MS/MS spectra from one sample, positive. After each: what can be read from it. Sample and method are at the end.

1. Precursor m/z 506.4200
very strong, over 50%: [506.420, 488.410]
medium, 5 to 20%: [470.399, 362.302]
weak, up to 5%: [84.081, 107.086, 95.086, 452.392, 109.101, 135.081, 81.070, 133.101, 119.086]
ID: The ion is C31H56NO4+. Estimated probability 0.90. Retention time: 9.3 min.
Peak assignments: m/z 81.070 C6H9+; m/z 84.081 C5H10N+; m/z 95.086 C7H11+; m/z 107.086 C8H11+; m/z 109.101 C8H13+; m/z 119.086 C9H11+; m/z 133.101 C10H13+; m/z 135.081 C9H11O+; m/z 470.399 C31H52NO2+ (loss of 2 H2O); m/z 488.410 C31H54NO3+ (loss of H2O); m/z 506.420 precursor

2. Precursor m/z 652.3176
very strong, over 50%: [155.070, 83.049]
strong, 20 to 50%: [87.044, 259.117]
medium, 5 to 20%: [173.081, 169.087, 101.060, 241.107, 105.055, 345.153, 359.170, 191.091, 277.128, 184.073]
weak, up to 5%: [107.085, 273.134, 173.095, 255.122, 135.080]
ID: Likely formula C29H46O15 ([M+NH4]+, ion C29H50NO15+). Estimated probability 0.98. Retention time: 9.4 min.
Peak assignments: m/z 83.049 C5H7O+; m/z 87.044 C4H7O2+; m/z 101.060 C5H9O2+; m/z 105.055 C4H9O3+; m/z 107.085 C8H11+; m/z 135.080 C9H11O+; m/z 155.070 C8H11O3+; m/z 169.087 C9H13O3+; m/z 173.081 C8H13O4+; m/z 191.091 C8H15O5+; m/z 241.107 C12H17O5+; m/z 255.122 C13H19O5+; m/z 259.117 C12H19O6+; m/z 273.134 C13H21O6+; m/z 277.128 C12H21O7+; m/z 359.170 C17H27O8+

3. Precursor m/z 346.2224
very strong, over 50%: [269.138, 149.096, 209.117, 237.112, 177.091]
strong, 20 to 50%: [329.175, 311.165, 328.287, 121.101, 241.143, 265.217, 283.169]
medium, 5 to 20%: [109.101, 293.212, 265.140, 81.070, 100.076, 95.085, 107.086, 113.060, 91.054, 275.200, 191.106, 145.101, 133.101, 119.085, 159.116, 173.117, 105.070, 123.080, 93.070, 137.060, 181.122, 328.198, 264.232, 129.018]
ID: Likely formula C17H28O6 ([M+NH4]+, ion C17H32NO6+). Estimated probability 0.93. Retention time: 9.4 min.
Peak assignments: m/z 81.070 C6H9+; m/z 91.054 C7H7+; m/z 93.070 C7H9+; m/z 95.085 C7H11+; m/z 105.070 C8H9+; m/z 107.086 C8H11+; m/z 109.101 C8H13+; m/z 113.060 C6H9O2+; m/z 119.085 C9H11+; m/z 121.101 C9H13+; m/z 123.080 C8H11O+; m/z 129.018 C5H5O4+; m/z 133.101 C10H13+; m/z 137.060 C8H9O2+; m/z 145.101 C11H13+; m/z 149.096 C10H13O+; m/z 159.116 C12H15+; m/z 173.117 C9H17O3+; m/z 177.091 C11H13O2+; m/z 181.122 C11H17O2+; m/z 241.143 C13H21O4+; m/z 269.138 C14H21O5+ (loss of C3H11NO)

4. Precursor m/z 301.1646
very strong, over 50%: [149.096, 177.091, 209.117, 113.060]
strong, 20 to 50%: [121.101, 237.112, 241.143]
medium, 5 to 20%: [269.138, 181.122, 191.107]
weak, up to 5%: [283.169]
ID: Likely formula C15H24O6 ([M+H]+, ion C15H25O6+). Estimated probability 0.95. Retention time: 9.4 min.
Peak assignments: m/z 113.060 C6H9O2+; m/z 121.101 C9H13+; m/z 149.096 C10H13O+; m/z 181.122 C11H17O2+; m/z 191.107 C12H15O2+; m/z 209.117 C12H17O3+ (loss of C3H8O3); m/z 237.112 C13H17O4+ (loss of C2H8O2); m/z 241.143 C13H21O4+ (loss of C2H4O2); m/z 269.138 C14H21O5+ (loss of CH4O)

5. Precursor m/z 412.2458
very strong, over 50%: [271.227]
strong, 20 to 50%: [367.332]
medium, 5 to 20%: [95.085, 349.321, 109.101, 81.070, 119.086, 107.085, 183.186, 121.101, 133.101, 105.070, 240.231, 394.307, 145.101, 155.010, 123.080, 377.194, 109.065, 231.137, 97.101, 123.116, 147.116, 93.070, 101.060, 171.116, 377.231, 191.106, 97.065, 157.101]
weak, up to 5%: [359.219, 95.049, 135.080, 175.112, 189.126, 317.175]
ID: Lipid: LPE 13:0 (C18H38NO7P, [M+H]+). Retention time: 9.4 min.
Peak assignments: m/z 81.070 C6H9+; m/z 93.070 C7H9+; m/z 95.049 C6H7O+; m/z 95.085 C7H11+; m/z 97.065 C6H9O+; m/z 97.101 C7H13+; m/z 101.060 C5H9O2+; m/z 105.070 C8H9+; m/z 107.085 C8H11+; m/z 109.065 C7H9O+; m/z 109.101 C8H13+; m/z 119.086 C9H11+; m/z 121.101 C9H13+; m/z 123.080 C8H11O+; m/z 123.116 C9H15+; m/z 133.101 C10H13+; m/z 135.080 C9H11O+; m/z 145.101 C11H13+; m/z 147.116 C11H15+; m/z 155.010 C3H8O5P+; m/z 157.101 C12H13+; m/z 171.116 C13H15+; m/z 175.112 C12H15O+; m/z 191.106 C12H15O2+; m/z 240.231 C15H30NO+; m/z 271.227 C16H31O3+; m/z 359.219 C15H36O7P+ (loss of C3H3N)

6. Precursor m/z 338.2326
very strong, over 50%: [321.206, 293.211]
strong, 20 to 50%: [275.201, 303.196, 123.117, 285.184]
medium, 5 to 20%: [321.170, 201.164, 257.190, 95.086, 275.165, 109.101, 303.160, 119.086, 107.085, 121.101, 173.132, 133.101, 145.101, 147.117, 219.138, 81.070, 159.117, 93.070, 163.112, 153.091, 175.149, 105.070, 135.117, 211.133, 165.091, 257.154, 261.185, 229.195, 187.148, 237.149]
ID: Likely formula C19H28O4 ([M+NH4]+, ion C19H32NO4+). Estimated probability 0.96. Retention time: 9.5 min.
Peak assignments: m/z 81.070 C6H9+; m/z 93.070 C7H9+; m/z 95.086 C7H11+; m/z 105.070 C8H9+; m/z 107.085 C8H11+; m/z 109.101 C8H13+; m/z 119.086 C9H11+; m/z 121.101 C9H13+; m/z 123.117 C9H15+; m/z 133.101 C10H13+; m/z 135.117 C10H15+; m/z 145.101 C11H13+; m/z 147.117 C11H15+; m/z 153.091 C9H13O2+; m/z 159.117 C12H15+; m/z 163.112 C11H15O+; m/z 165.091 C10H13O2+; m/z 173.132 C13H17+; m/z 175.149 C13H19+; m/z 187.148 C14H19+; m/z 201.164 C15H21+; m/z 211.133 C12H19O3+; m/z 219.138 C14H19O2+; m/z 229.195 C17H25+; m/z 237.149 C14H21O3+; m/z 257.154 C17H21O2+ (loss of C2H11NO2); m/z 257.190 C18H25O+ (loss of CH7NO3); m/z 261.185 C17H25O2+ (loss of C2H7NO2); m/z 275.165 C17H23O3+ (loss of C2H9NO); m/z 275.201 C18H27O2+ (loss of CH5NO2); m/z 285.184 C19H25O2+ (loss of 2 H2O + NH3); m/z 293.211 C18H29O3+ (loss of CH3NO); m/z 303.196 C19H27O3+ (loss of H2O + NH3); m/z 321.206 C19H29O4+ (loss of NH3)

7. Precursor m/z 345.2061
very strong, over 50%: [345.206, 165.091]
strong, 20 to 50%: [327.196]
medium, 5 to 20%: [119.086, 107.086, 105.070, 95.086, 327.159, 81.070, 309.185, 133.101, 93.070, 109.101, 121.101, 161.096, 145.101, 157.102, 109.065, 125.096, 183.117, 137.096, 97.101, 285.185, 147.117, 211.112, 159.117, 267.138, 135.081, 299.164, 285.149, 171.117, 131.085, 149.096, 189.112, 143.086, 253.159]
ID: The ion is C21H29O4+. Estimated probability 1.00. Retention time: 9.5 min.
Peak assignments: m/z 81.070 C6H9+; m/z 93.070 C7H9+; m/z 95.086 C7H11+; m/z 97.101 C7H13+; m/z 105.070 C8H9+; m/z 107.086 C8H11+; m/z 109.065 C7H9O+; m/z 109.101 C8H13+; m/z 119.086 C9H11+; m/z 121.101 C9H13+; m/z 125.096 C8H13O+; m/z 131.085 C10H11+; m/z 133.101 C10H13+; m/z 135.081 C9H11O+; m/z 137.096 C9H13O+; m/z 143.086 C11H11+; m/z 145.101 C11H13+; m/z 147.117 C11H15+; m/z 149.096 C10H13O+; m/z 157.102 C12H13+; m/z 159.117 C12H15+; m/z 161.096 C11H13O+; m/z 165.091 C10H13O2+; m/z 171.117 C13H15+; m/z 183.117 C14H15+; m/z 189.112 C9H17O4+; m/z 211.112 C15H15O+; m/z 253.159 C18H21O+ (loss of C3H8O3); m/z 267.138 C18H19O2+ (loss of C3H10O2); m/z 285.149 C18H21O3+ (loss of C3H8O); m/z 285.185 C19H25O2+ (loss of C2H4O2); m/z 299.164 C19H23O3+ (loss of C2H6O); m/z 309.185 C21H25O2+ (loss of 2 H2O); m/z 327.196 C21H27O3+ (loss of H2O); m/z 345.206 precursor

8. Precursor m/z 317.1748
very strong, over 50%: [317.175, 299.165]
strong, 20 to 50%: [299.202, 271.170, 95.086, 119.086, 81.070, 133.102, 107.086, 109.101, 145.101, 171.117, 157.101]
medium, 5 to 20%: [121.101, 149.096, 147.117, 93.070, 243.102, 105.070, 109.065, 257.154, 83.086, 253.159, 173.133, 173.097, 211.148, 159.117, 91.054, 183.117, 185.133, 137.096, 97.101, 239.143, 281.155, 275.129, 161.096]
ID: The ion is C19H25O4+. Estimated probability 1.00. Retention time: 9.5 min.
Peak assignments: m/z 81.070 C6H9+; m/z 83.086 C6H11+; m/z 91.054 C7H7+; m/z 93.070 C7H9+; m/z 95.086 C7H11+; m/z 97.101 C7H13+; m/z 105.070 C8H9+; m/z 107.086 C8H11+; m/z 109.065 C7H9O+; m/z 109.101 C8H13+; m/z 119.086 C9H11+; m/z 121.101 C9H13+; m/z 133.102 C10H13+; m/z 137.096 C9H13O+; m/z 145.101 C11H13+; m/z 147.117 C11H15+; m/z 149.096 C10H13O+; m/z 157.101 C12H13+; m/z 159.117 C12H15+; m/z 161.096 C11H13O+; m/z 171.117 C13H15+; m/z 173.097 C12H13O+; m/z 173.133 C13H17+; m/z 183.117 C14H15+; m/z 185.133 C14H17+; m/z 211.148 C16H19+; m/z 239.143 C17H19O+ (loss of C2H6O3); m/z 243.102 C15H15O3+ (loss of C4H10O); m/z 253.159 C18H21O+ (loss of CH2O2 + H2O); m/z 257.154 C17H21O2+ (loss of C2H4O2); m/z 271.170 C18H23O2+ (loss of CH2O2); m/z 281.155 C19H21O2+ (loss of 2 H2O); m/z 299.165 C19H23O3+ (loss of H2O); m/z 317.175 precursor

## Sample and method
Source given for the study: environmental samples
Instrument: Q Exactive
Preparation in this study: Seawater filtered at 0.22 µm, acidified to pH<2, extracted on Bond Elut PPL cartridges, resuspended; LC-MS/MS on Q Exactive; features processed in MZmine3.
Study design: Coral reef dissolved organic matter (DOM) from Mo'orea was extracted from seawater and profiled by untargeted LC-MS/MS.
Setting: coral reef, Mo'orea
Method: Q Exactive LC-MS/MS, PPL extract
Material: seawater DOM (PPL extract)
Project: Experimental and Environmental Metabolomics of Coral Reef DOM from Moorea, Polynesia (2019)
